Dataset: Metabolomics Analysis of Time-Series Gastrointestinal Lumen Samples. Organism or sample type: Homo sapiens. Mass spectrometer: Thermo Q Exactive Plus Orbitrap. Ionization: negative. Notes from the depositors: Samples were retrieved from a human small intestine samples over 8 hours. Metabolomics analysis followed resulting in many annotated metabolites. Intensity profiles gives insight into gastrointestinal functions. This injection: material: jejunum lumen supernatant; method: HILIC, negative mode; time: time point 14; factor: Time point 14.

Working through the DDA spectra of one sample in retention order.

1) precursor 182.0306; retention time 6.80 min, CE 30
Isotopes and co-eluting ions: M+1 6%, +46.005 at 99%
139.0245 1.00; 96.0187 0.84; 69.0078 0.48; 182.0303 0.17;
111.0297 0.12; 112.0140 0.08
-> Likely formula C5H5N5O3 ([M-H]-, ion C5H4N5O3-).
Peak assignments: 69.0078 C2HN2O- | 96.0187 C3H2N3O- loss of C2H2N2O2 | 112.0140 C3H2N3O2- loss of C2H2N2O | 139.0245 C4H3N4O2- loss of HNCO | 182.0303 C5H4N5O3- (precursor)
Structure candidates for C5H5N5O3 [M-H]-, most likely first: Spiroiminodihydantoin, NC1=NC2(NC(=O)NC2=O)C(=O)N1 21% | 5-amino-3,7-dihydropurine-2,6,8-trione, NC12NC(=O)N=C1NC(=O)NC2=O 9% | 2-amino-4-hydroxy-1,9-dihydropurine-6,8-dione, NC1=NC2(O)NC(=O)N=C2C(=O)N1 6% | other 64%

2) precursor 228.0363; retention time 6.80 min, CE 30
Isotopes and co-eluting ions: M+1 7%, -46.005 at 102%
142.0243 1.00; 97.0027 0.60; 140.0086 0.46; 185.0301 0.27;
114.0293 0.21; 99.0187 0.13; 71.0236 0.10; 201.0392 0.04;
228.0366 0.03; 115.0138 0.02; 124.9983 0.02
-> Tentative composition C6H6N5O5-.
Peak assignments: 71.0236 C2H3N2O- | 97.0027 C3HN2O2- | 99.0187 C3H3N2O2- | 114.0293 C3H4N3O2- | 140.0086 C4H2N3O3- loss of C2H4N2O2 | 142.0243 C4H4N3O3- loss of C2H2N2O2 | 185.0301 C5H5N4O4- loss of HNCO | 228.0366 C6H6N5O5- (precursor)

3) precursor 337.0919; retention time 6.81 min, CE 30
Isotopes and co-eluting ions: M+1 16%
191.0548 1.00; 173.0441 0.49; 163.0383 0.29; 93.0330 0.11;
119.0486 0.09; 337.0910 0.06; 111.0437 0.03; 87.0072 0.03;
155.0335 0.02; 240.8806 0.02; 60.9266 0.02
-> Level 3: C16H18O8 | [M-H]- | 1,3,4-trihydroxy-5-[(E)-3-(4-hydroxyphenyl)prop-2-enoyl]oxycyclohexane-1-carboxylic acid or isomer | O=C(C=Cc1ccc(O)cc1)OC1CC(O)(C(=O)O)CC(O)C1O. Compound class: Organic oxygen compounds > Organooxygen compounds.
Peak assignments: 93.0330 C6H5O- | 111.0437 C6H7O2- | 163.0383 C9H7O3- | 173.0441 C7H9O5- | 191.0548 C7H11O6- | 337.0910 C16H17O8- (precursor)

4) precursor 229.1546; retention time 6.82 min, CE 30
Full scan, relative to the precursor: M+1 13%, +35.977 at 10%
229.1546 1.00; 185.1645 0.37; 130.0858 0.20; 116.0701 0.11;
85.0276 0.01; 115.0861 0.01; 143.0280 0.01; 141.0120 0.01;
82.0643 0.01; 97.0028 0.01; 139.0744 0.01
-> Likely formula C11H22N2O3 ([M-H]-, ion C11H21N2O3-). Likely class: Carboxylic acids and derivatives.
Peak assignments: 116.0701 C5H10NO2- | 130.0858 C6H12NO2- loss of C5H9NO | 185.1645 C10H21N2O- loss of CO2 | 229.1546 C11H21N2O3- (precursor)
Structure candidates for C11H22N2O3 [M-H]-, most likely first: Valylleucine, CC(C)CC(NC(=O)C(N)C(C)C)C(=O)O 24% | ValylIsoleucine, CCC(C)C(NC(=O)C(N)C(C)C)C(=O)O 15% | Leucylvaline, CC(C)CC(N)C(=O)NC(C(=O)O)C(C)C 3% | other 58%

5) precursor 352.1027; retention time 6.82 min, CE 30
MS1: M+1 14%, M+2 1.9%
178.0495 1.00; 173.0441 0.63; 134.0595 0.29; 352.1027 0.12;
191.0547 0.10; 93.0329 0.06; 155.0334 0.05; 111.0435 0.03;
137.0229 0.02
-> The ion is C16H18NO8-. Likely class: Organooxygen compounds.
Peak assignments: 93.0329 C6H5O- | 134.0595 C8H8NO- | 155.0334 C7H7O4- | 173.0441 C7H9O5- | 178.0495 C9H8NO3- | 191.0547 C7H11O6- | 352.1027 C16H18NO8- (precursor)

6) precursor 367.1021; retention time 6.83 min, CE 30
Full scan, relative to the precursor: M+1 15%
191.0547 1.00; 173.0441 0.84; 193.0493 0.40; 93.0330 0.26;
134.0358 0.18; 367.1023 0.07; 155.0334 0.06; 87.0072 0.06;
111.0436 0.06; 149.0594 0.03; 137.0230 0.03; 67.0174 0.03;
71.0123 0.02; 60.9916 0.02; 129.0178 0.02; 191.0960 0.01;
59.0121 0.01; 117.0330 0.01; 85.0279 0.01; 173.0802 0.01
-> [M-H]-, C17H20O9, COc1cc(C=CC(=O)OC2CC(O)(C(=O)O)CC(O)C2O)ccc1O, 3-O-Feruloylquinic acid [level 2]. Belongs to Organooxygen compounds.
Peak assignments: 60.9916 CHO3- | 67.0174 C4H3O- | 71.0123 C3H3O2- | 85.0279 C4H5O2- | 87.0072 C3H3O3- | 93.0330 C6H5O- | 111.0436 C6H7O2- | 117.0330 C8H5O- | 129.0178 C5H5O4- | 134.0358 C8H6O2-• | 137.0230 C7H5O3- | 149.0594 C9H9O2- | 155.0334 C7H7O4- | 173.0441 C7H9O5- | 191.0547 C7H11O6- quinate | 193.0493 C10H9O4- | 367.1023 C17H19O9- (precursor)

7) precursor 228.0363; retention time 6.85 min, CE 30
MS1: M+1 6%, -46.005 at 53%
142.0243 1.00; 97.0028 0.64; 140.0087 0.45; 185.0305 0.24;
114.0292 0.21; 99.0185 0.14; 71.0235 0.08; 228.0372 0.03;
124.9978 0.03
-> Tentative composition C6H6N5O5-.
Peak assignments: 71.0235 C2H3N2O- | 97.0028 C3HN2O2- | 99.0185 C3H3N2O2- | 114.0292 C3H4N3O2- | 140.0087 C4H2N3O3- loss of C2H4N2O2 | 142.0243 C4H4N3O3- loss of C2H2N2O2 | 185.0305 C5H5N4O4- loss of HNCO | 228.0372 C6H6N5O5- (precursor)

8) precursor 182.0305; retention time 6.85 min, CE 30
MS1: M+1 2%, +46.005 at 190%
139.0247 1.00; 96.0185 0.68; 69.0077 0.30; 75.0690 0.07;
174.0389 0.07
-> Likely formula C5H5N5O3 ([M-H]-, ion C5H4N5O3-).
Peak assignments: 69.0077 C2HN2O- | 96.0185 C3H2N3O- loss of C2H2N2O2 | 139.0247 C4H3N4O2- loss of HNCO
Structure candidates for C5H5N5O3 [M-H]-, most likely first: Spiroiminodihydantoin, NC1=NC2(NC(=O)NC2=O)C(=O)N1 21% | 5-amino-3,7-dihydropurine-2,6,8-trione, NC12NC(=O)N=C1NC(=O)NC2=O 9% | 2-amino-4-hydroxy-1,9-dihydropurine-6,8-dione, NC1=NC2(O)NC(=O)N=C2C(=O)N1 6% | other 64%

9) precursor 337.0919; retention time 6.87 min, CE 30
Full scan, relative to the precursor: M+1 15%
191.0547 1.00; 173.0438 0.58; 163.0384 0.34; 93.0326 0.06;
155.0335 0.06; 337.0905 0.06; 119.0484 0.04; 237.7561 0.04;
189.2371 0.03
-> The ion is C16H17O8-. Likely class: Organooxygen compounds.
Peak assignments: 93.0326 C6H5O- | 119.0484 C8H7O- | 155.0335 C7H7O4- | 163.0384 C9H7O3- | 173.0438 C7H9O5- | 191.0547 C7H11O6- | 337.0905 C16H17O8- (precursor)

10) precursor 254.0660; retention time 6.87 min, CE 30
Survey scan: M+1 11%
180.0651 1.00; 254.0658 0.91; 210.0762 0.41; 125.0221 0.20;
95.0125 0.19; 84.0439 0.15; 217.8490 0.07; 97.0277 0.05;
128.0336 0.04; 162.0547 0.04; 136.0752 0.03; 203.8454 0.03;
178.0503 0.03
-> Likely formula C11H13NO6 ([M-H]-, ion C11H12NO6-). Likely class: Carboxylic acids and derivatives.
Peak assignments: 84.0439 C4H6NO- | 95.0125 C5H3O2- | 97.0277 C5H5O2- | 128.0336 C5H6NO3- | 180.0651 C9H10NO3- loss of C2H2O3 | 210.0762 C10H12NO4- loss of CO2 | 254.0658 C11H12NO6- (precursor)

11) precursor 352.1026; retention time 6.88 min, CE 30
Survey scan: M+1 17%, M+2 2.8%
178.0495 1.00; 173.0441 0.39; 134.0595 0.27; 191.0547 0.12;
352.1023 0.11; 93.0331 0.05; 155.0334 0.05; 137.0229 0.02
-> The ion is C16H18NO8-. Likely class: Organooxygen compounds.
Peak assignments: 93.0331 C6H5O- | 134.0595 C8H8NO- | 155.0334 C7H7O4- | 173.0441 C7H9O5- | 178.0495 C9H8NO3- | 191.0547 C7H11O6- | 352.1023 C16H18NO8- (precursor)

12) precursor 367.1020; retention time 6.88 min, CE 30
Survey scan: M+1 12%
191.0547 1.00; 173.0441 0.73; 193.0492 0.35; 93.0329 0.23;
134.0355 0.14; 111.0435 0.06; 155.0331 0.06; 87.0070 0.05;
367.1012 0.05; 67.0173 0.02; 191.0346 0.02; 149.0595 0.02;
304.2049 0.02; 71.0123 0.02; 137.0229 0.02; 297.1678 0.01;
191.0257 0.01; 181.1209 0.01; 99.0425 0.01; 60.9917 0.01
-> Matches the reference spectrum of 3-O-Feruloylquinic acid. Formula C17H20O9, ion [M-H]-, structure COc1cc(C=CC(=O)OC2CC(O)(C(=O)O)CC(O)C2O)ccc1O. Compound class: Organic oxygen compounds / Organooxygen compounds.
Peak assignments: 60.9917 CHO3- | 67.0173 C4H3O- | 71.0123 C3H3O2- | 87.0070 C3H3O3- | 93.0329 C6H5O- | 111.0435 C6H7O2- | 134.0355 C8H6O2-• | 137.0229 C7H5O3- | 149.0595 C9H9O2- | 155.0331 C7H7O4- | 173.0441 C7H9O5- | 191.0547 C7H11O6- quinate | 193.0492 C10H9O4- | 367.1012 C17H19O9- (precursor)

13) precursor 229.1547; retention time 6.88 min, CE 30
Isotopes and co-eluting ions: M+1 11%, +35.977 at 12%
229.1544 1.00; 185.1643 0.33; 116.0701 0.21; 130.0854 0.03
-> Likely formula C11H22N2O3 ([M-H]-, ion C11H21N2O3-). Likely class: Carboxylic acids and derivatives.
Peak assignments: 116.0701 C5H10NO2- | 130.0854 C6H12NO2- loss of C5H9NO | 185.1643 C10H21N2O- loss of CO2 | 229.1544 C11H21N2O3- (precursor)
Structure candidates for C11H22N2O3 [M-H]-, most likely first: Valylleucine, CC(C)CC(NC(=O)C(N)C(C)C)C(=O)O 24% | ValylIsoleucine, CCC(C)C(NC(=O)C(N)C(C)C)C(=O)O 15% | Leucylvaline, CC(C)CC(N)C(=O)NC(C(=O)O)C(C)C 3% | other 58%

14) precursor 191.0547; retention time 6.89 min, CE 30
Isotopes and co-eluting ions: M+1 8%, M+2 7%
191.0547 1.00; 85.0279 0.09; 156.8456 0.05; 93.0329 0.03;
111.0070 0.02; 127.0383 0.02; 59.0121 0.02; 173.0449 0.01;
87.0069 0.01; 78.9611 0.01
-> The ion is C7H11O6-. Likely class: Organooxygen compounds. May be an in-source fragment.
Peak assignments: 85.0279 C4H5O2- | 87.0069 C3H3O3- | 93.0329 C6H5O- loss of CH6O5 | 111.0070 C5H3O3- loss of C2H8O3 | 127.0383 C6H7O3- loss of CH2O2 + H2O | 173.0449 C7H9O5- loss of H2O | 191.0547 C7H11O6- (precursor)

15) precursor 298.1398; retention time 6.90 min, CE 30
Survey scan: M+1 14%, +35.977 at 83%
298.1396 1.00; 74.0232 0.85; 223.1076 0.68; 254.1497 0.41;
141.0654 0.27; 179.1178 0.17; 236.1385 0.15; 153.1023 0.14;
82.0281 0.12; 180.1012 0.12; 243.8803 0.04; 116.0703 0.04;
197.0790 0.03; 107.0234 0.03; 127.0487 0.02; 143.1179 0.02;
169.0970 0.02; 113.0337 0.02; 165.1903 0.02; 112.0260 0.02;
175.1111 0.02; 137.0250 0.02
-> The ion is C13H20N3O5-.
Peak assignments: 74.0232 C2H4NO2- | 82.0281 C4H4NO- | 116.0703 C5H10NO2- | 141.0654 C6H9N2O2- | 153.1023 C8H13N2O- | 179.1178 C10H15N2O- | 180.1012 C10H14NO2- | 223.1076 C11H15N2O3- loss of C2H5NO2 | 236.1385 C12H18N3O2- loss of CH2O3 | 254.1497 C12H20N3O3- loss of CO2 | 298.1396 C13H20N3O5- (precursor)

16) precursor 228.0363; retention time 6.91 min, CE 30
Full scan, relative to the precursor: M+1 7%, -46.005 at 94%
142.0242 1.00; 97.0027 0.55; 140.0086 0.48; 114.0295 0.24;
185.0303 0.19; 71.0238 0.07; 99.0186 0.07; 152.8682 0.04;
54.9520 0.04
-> Tentative composition C6H6N5O5-.
Peak assignments: 71.0238 C2H3N2O- | 97.0027 C3HN2O2- | 99.0186 C3H3N2O2- | 114.0295 C3H4N3O2- | 140.0086 C4H2N3O3- loss of C2H4N2O2 | 142.0242 C4H4N3O3- loss of C2H2N2O2 | 185.0303 C5H5N4O4- loss of HNCO

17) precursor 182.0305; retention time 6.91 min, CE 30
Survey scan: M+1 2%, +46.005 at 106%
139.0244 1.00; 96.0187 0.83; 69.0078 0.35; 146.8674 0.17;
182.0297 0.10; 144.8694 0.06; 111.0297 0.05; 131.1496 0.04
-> Likely formula C5H5N5O3 ([M-H]-, ion C5H4N5O3-).
Peak assignments: 69.0078 C2HN2O- | 96.0187 C3H2N3O- loss of C2H2N2O2 | 139.0244 C4H3N4O2- loss of HNCO | 182.0297 C5H4N5O3- (precursor)
Structure candidates for C5H5N5O3 [M-H]-, most likely first: Spiroiminodihydantoin, NC1=NC2(NC(=O)NC2=O)C(=O)N1 21% | 5-amino-3,7-dihydropurine-2,6,8-trione, NC12NC(=O)N=C1NC(=O)NC2=O 9% | 2-amino-4-hydroxy-1,9-dihydropurine-6,8-dione, NC1=NC2(O)NC(=O)N=C2C(=O)N1 6% | other 64%

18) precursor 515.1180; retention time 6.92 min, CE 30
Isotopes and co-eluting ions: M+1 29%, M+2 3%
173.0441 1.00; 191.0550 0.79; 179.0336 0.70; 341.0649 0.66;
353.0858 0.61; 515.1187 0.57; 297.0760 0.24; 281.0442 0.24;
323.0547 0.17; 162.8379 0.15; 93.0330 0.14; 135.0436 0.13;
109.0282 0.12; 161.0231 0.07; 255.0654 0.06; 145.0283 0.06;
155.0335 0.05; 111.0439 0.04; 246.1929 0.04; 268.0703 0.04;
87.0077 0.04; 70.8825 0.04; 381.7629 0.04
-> Level 3: C25H24O12 | [M-H]- | 3,4-di-O-caffeoylquinic acid or isomer | O=C(C=Cc1ccc(O)c(O)c1)OC1CC(O)(C(=O)O)CC(O)C1OC(=O)C=Cc1ccc(O)c(O)c1 The isomer Cynarin (O=C(C=Cc1ccc(O)c(O)c1)OC1CC(OC(=O)C=Cc2ccc(O)c(O)c2)(C(=O)O)CC(O)C1O) fits about as well. Compound class: Organic oxygen compounds > Organooxygen compounds.
Peak assignments: 135.0436 C8H7O2- | 155.0335 C7H7O4- | 161.0231 C9H5O3- | 173.0441 C7H9O5- | 179.0336 C9H7O4- | 191.0550 C7H11O6- | 353.0858 C16H17O9- | 515.1187 C25H23O12- (precursor)

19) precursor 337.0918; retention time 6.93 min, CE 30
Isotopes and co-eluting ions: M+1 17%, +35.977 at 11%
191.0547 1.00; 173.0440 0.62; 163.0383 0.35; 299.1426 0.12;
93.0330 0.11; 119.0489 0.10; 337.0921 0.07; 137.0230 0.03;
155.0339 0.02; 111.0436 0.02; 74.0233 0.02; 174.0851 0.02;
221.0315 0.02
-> Level 3: C16H18O8 | [M-H]- | 1,3,4-trihydroxy-5-[(E)-3-(4-hydroxyphenyl)prop-2-enoyl]oxycyclohexane-1-carboxylic acid or isomer | O=C(C=Cc1ccc(O)cc1)OC1CC(O)(C(=O)O)CC(O)C1O. (Organooxygen compounds).
Peak assignments: 93.0330 C6H5O- | 111.0436 C6H7O2- | 137.0230 C7H5O3- | 163.0383 C9H7O3- | 173.0440 C7H9O5- | 191.0547 C7H11O6- | 337.0921 C16H17O8- (precursor)

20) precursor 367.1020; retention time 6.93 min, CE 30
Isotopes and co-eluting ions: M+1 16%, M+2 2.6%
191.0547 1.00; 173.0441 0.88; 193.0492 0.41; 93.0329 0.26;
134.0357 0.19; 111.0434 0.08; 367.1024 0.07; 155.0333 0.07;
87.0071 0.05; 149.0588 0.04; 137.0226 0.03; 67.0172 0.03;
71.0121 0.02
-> C17H20O9, seen as [M-H]-. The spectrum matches 3-O-Feruloylquinic acid, C1C(OC(=O)C=Cc2ccc(O)c(OC)c2)C(O)C(O)CC1(O)C(=O)O (MSI level 2). Class: Organic oxygen compounds > Organooxygen compounds.
Peak assignments: 67.0172 C4H3O- | 71.0121 C3H3O2- | 87.0071 C3H3O3- | 93.0329 C6H5O- | 111.0434 C6H7O2- | 134.0357 C8H6O2-• | 137.0226 C7H5O3- | 149.0588 C9H9O2- | 155.0333 C7H7O4- | 173.0441 C7H9O5- | 191.0547 C7H11O6- quinate | 193.0492 C10H9O4- | 367.1024 C17H19O9- (precursor)

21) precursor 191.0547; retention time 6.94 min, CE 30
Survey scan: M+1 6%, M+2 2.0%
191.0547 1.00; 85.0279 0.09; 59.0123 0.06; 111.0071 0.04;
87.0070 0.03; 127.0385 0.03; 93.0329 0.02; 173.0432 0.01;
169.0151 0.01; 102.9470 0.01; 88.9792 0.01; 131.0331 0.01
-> C7H12O6, [M-H]-: Quinic acid or an isomer (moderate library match). O=C(O)C1(O)CC(O)C(O)C(O)C1. (Organooxygen compounds) Co-elutes with 18, which gives this ion as a fragment: possibly formed in the source.
Peak assignments: 59.0123 C2H3O2- | 85.0279 C4H5O2- | 87.0070 C3H3O3- | 93.0329 C6H5O- loss of CH6O5 | 127.0385 C6H7O3- loss of CH2O2 + H2O | 173.0432 C7H9O5- loss of H2O | 191.0547 C7H11O6- (precursor)

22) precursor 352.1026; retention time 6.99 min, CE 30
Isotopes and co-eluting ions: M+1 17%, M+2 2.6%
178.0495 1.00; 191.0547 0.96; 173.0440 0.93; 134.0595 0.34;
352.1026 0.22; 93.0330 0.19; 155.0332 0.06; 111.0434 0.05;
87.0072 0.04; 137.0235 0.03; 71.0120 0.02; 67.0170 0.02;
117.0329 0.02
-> The ion is C16H18NO8-. Likely class: Organooxygen compounds.
Peak assignments: 93.0330 C6H5O- | 111.0434 C6H7O2- | 134.0595 C8H8NO- | 155.0332 C7H7O4- | 173.0440 C7H9O5- | 178.0495 C9H8NO3- | 191.0547 C7H11O6- | 352.1026 C16H18NO8- (precursor)
